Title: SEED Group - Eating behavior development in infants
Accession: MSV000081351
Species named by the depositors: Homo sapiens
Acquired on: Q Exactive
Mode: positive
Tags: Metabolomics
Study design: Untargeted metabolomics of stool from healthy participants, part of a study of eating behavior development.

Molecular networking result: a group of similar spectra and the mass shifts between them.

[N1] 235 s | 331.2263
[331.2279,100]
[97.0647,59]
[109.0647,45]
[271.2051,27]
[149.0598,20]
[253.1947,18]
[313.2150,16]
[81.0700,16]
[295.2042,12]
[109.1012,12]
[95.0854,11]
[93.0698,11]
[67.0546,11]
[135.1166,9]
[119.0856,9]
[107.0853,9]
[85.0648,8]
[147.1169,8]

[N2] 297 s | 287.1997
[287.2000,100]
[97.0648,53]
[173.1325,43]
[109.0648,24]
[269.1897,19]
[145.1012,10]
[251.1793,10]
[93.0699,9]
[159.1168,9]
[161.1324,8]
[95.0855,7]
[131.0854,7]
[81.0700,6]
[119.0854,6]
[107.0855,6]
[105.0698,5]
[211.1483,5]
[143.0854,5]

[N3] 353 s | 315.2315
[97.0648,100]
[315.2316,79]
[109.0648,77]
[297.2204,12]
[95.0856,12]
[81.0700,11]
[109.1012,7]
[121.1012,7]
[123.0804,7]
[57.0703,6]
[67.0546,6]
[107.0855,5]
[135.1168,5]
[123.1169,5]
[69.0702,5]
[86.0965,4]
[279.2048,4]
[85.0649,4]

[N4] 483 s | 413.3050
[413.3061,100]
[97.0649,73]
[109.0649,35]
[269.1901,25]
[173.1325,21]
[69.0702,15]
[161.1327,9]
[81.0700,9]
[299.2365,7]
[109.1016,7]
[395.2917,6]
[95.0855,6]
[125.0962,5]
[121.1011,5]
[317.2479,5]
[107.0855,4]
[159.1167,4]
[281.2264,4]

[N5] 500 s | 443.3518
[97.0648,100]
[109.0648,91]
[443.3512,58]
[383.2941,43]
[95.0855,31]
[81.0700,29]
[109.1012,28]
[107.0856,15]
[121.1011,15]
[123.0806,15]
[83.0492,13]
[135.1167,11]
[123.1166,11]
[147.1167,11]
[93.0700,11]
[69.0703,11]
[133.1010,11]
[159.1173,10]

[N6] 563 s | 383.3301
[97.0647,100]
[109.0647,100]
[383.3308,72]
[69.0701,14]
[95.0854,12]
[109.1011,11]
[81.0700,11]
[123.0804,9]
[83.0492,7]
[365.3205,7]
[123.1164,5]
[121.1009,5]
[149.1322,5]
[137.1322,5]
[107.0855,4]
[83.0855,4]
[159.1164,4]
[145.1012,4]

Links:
N1 = N3 +O (15.9948)
N5 = N3 +C8H16O (128.1203)
N4 = N3 +C6H10O (98.0735)
N5 = N6 +C2H4O2 (60.0217)
N4 = N2 +C8H14O (126.1053)

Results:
N3: [M+H]+, C21H30O2, CC(=O)C1CCC2C3CCC4=CC(=O)CCC4(C)C3CCC12C, progesterone [level 2] Ambiguous: CC(=O)C1CCC2C3CC=C4CC(=O)CCC4(C)C3CCC12C fits too. (Lipids and lipid-like molecules / Steroids and steroid derivatives)
N1: C21H31O3+; most likely C21H30O3 as [M+H]+. No structure assigned. Likely class: Steroids and steroid derivatives.
N5: Level 3: related to the [M+H]+ ion of Testosterone cypionate, CC12CCC(=O)C=C1CCC1C2CCC2(C)C(OC(=O)CCC3CCCC3)CCC12, with +C2H6 (+30.0470 Da). 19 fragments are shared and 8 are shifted. Likely C29H46O3, observed as [M+H]+. The link is tentative.
N4: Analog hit: Testosterone propionate | CCC(=O)OC1CCC2C3CCC4=CC(=O)CCC4(C)C3CCC12C | [M+H]+ | delta +68.0626 | +C5H8. 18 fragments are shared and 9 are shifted. That gives C27H40O3 ([M+H]+). The scaffold is a hypothesis.
N6: Ion formula C27H43O+; adduct and structure open. Likely class: Steroids and steroid derivatives.
N2: C19H27O2+; most likely C19H26O2 as [M+H]+. No structure assigned. Likely class: Steroids and steroid derivatives.
